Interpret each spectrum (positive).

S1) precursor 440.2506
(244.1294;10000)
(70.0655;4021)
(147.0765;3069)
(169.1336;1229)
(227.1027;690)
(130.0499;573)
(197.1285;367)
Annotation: Ion C20H34N5O6+, likely [M+H]+ of C20H33N5O6; structure open. Retention 165 s.
Structure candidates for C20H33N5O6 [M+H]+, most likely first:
- CC(C)C(NC(=O)C1CCCN1)C(=O)N1CCCC1C(=O)NC(CCC(N)=O)C(=O)O (in silico) (22%)
- none of these (78%)
Peak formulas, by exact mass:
- 70.0655: C4H8N+
- 130.0499: C5H8NO3+
- 147.0765: C5H11N2O3+
- 169.1336: C9H17N2O+
- 227.1027: C10H15N2O4+
- 244.1294: C10H18N3O4+

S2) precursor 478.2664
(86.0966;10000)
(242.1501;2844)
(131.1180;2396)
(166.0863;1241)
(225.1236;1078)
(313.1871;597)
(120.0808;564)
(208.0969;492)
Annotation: Ion C23H36N5O6+, likely [M+H]+ of C23H35N5O6; structure open. Retention 163 s.
Structure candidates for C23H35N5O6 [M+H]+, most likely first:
- CCC(C)C(N)C(=O)NC(CCC(N)=O)C(=O)NC(C)C(=O)NC(Cc1ccccc1)C(=O)O (in silico) (21%)
- none of these (79%)
Peak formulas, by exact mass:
- 86.0966: C5H12N+
- 120.0808: C8H10N+
- 131.1180: C6H15N2O+
- 166.0863: C9H12NO2+
- 208.0969: C11H14NO3+
- 225.1236: C11H17N2O3+
- 242.1501: C11H20N3O3+
- 313.1871: C14H25N4O4+

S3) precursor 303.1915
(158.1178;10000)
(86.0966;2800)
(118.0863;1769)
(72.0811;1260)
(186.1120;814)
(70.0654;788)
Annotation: Ion C14H27N2O5+, likely [M+H]+ of C14H26N2O5; structure open. Retention 181 s.
Peak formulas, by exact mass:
- 70.0654: C4H8N+
- 72.0811: C4H10N+
- 86.0966: C5H12N+
- 118.0863: C5H12NO2+
- 158.1178: C8H16NO2+
- 186.1120: C9H16NO3+

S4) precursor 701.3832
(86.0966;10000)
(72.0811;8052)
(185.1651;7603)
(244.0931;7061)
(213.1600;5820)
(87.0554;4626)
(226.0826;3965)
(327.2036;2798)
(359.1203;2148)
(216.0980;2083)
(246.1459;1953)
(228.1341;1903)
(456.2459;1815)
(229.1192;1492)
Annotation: Ion C30H53N8O11+, likely [M+H]+ of C30H52N8O11; structure open. Likely class: Carboxylic acids and derivatives. Retention 163 s.
Peak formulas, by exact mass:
- 72.0811: C4H10N+
- 86.0966: C5H12N+
- 87.0554: C3H7N2O+
- 185.1651: C10H21N2O+
- 213.1600: C11H21N2O2+
- 216.0980: C8H14N3O4+
- 226.0826: C9H12N3O4+
- 228.1341: C10H18N3O3+
- 244.0931: C9H14N3O5+

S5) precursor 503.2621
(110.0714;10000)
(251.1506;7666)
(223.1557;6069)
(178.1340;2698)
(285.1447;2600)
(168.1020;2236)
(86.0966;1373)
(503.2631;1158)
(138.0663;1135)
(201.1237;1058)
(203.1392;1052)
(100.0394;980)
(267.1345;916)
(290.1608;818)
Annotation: Ion C24H35N6O6+, likely [M+H]+ of C24H34N6O6; structure open. Likely class: Polypeptides. Retention 155 s.
Structure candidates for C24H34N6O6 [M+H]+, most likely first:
- CCC(C)C(NC(=O)C(N)Cc1cnc[nH]1)C(=O)NC(CO)C(=O)NC(Cc1ccccc1)C(=O)O (in silico) (12%)
- CC(C)CC(NC(=O)C(N)Cc1cnc[nH]1)C(=O)NC(CO)C(=O)NC(Cc1ccccc1)C(=O)O (in silico) (3%)
- none of these (85%)
Peak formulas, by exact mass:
- 86.0966: C5H12N+
- 100.0394: C4H6NO2+
- 110.0714: C5H8N3+
- 138.0663: C6H8N3O+
- 168.1020: C9H14NO2+
- 178.1340: C10H16N3+
- 201.1237: C9H17N2O3+
- 203.1392: C9H19N2O3+
- 223.1557: C11H19N4O+
- 251.1506: C12H19N4O2+
- 267.1345: C13H19N2O4+
- 285.1447: C13H21N2O5+
- 503.2631: C24H35N6O6+ (precursor)

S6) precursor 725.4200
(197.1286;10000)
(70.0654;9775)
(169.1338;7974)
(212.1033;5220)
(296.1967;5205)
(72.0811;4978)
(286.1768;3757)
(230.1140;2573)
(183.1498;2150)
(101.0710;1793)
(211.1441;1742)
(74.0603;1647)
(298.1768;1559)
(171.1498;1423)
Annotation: Ion C33H57N8O10+, likely [M+H]+ of C33H56N8O10; structure open. Retention 175 s.
Peak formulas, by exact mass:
- 70.0654: C4H8N+
- 72.0811: C4H10N+
- 74.0603: C3H8NO+
- 101.0710: C4H9N2O+
- 169.1338: C9H17N2O+
- 171.1498: C9H19N2O+
- 183.1498: C10H19N2O+
- 197.1286: C10H17N2O2+
- 211.1441: C11H19N2O2+
- 212.1033: C9H14N3O3+
- 230.1140: C9H16N3O4+
- 296.1967: C15H26N3O3+

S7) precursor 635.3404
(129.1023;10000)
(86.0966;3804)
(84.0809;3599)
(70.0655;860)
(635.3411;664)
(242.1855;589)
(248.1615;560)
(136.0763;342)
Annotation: The ion is C30H47N6O9+. Likely class: Polypeptides. Retention 160 s.
Peak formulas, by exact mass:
- 70.0655: C4H8N+
- 84.0809: C5H10N+
- 86.0966: C5H12N+
- 129.1023: C6H13N2O+
- 248.1615: C10H22N3O4+
- 635.3411: C30H47N6O9+ (precursor)

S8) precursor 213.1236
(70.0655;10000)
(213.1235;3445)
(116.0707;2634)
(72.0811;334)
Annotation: Ion C10H17N2O3+, likely [M+H]+ of C10H16N2O3; structure open. Retention 170 s.
Structure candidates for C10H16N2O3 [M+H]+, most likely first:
- Pro-Pro, O=C(O)C1CCCN1C(=O)C1CCCN1 (36%)
- none of these (64%)
Peak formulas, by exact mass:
- 70.0655: C4H8N+
- 116.0707: C5H10NO2+ loss of C5H7NO
- 213.1235: C10H17N2O3+ (precursor)

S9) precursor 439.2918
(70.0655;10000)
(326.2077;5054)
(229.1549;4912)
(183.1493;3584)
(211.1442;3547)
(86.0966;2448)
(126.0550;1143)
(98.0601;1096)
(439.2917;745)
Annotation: Ion C22H39N4O5+, likely [M+H]+ of C22H38N4O5; structure open. Likely class: Polypeptides. Retention 177 s.
Structure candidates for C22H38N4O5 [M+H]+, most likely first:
- CC(C)CC(N)C(=O)N1CCCC1C(=O)N1CCCC1C(=O)NC(CC(C)C)C(=O)O (4%)
- CCC(C)C(NC(=O)C1CCCN1C(=O)C1CCCN1C(=O)C(N)CC(C)C)C(=O)O (in silico) (4%)
- CCC(C)C(N)C(=O)N1CCCC1C(=O)N1CCCC1C(=O)NC(C(=O)O)C(C)CC (in silico) (3%)
- CCC(C)C(N)C(=O)N1CCCC1C(=O)N1CCCC1C(=O)NC(CC(C)C)C(=O)O (in silico) (3%)
- none of these (86%)
Peak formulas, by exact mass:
- 70.0655: C4H8N+
- 86.0966: C5H12N+
- 98.0601: C5H8NO+
- 126.0550: C6H8NO2+
- 183.1493: C10H19N2O+
- 211.1442: C11H19N2O2+
- 229.1549: C11H21N2O3+
- 326.2077: C16H28N3O4+
- 439.2917: C22H39N4O5+ (precursor)

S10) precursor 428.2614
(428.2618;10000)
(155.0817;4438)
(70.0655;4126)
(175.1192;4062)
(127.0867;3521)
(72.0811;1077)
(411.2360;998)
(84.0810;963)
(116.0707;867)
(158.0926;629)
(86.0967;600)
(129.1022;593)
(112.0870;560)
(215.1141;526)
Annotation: Ion C18H34N7O5+, likely [M+H]+ of C18H33N7O5; structure open. Retention 158 s.
Peak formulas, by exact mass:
- 70.0655: C4H8N+
- 72.0811: C4H10N+
- 84.0810: C5H10N+
- 86.0967: C5H12N+
- 112.0870: C5H10N3+
- 116.0707: C5H10NO2+
- 127.0867: C6H11N2O+
- 129.1022: C6H13N2O+
- 155.0817: C7H11N2O2+
- 158.0926: C6H12N3O2+
- 175.1192: C6H15N4O2+
- 215.1141: C8H15N4O3+
- 411.2360: C18H31N6O5+ loss of NH3
- 428.2618: C18H34N7O5+ (precursor)

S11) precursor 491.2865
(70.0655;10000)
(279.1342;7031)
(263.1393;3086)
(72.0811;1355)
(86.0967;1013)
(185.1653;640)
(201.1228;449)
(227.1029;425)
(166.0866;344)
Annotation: Ion C25H39N4O6+, likely [M+H]+ of C25H38N4O6; structure open. Retention 166 s.
Peak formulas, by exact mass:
- 70.0655: C4H8N+
- 72.0811: C4H10N+
- 86.0967: C5H12N+
- 185.1653: C10H21N2O+
- 201.1228: C9H17N2O3+
- 227.1029: C10H15N2O4+
- 263.1393: C14H19N2O3+
- 279.1342: C14H19N2O4+

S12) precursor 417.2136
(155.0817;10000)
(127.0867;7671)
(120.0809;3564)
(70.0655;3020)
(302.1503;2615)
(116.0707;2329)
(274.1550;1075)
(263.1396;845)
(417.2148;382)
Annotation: Ion C21H29N4O5+, likely [M+H]+ of C21H28N4O5; structure open. Likely class: Polypeptides. Retention 167 s.
Structure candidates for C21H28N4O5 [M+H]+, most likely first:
- NCC(=O)N1CCCC1C(=O)NC(Cc1ccccc1)C(=O)N1CCCC1C(=O)O (in silico) (21%)
- none of these (79%)
Peak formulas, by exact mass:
- 70.0655: C4H8N+
- 116.0707: C5H10NO2+
- 120.0809: C8H10N+
- 127.0867: C6H11N2O+
- 155.0817: C7H11N2O2+
- 263.1396: C14H19N2O3+
- 274.1550: C15H20N3O2+
- 302.1503: C16H20N3O3+
- 417.2148: C21H29N4O5+ (precursor)

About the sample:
Source given for the study: Bacteria
Instrument: Q Exactive
Study design: Cheese-associated bacterial cultures were grown under different levels of iron limitation, with and without added iron, and extracted with methanol to look for siderophores. Cultures of two isolates and a CCA medium series are compared across dilution levels of the medium.
Treatment: iron added
Strain: JB232
Project: Cheese culture extracts 20190516
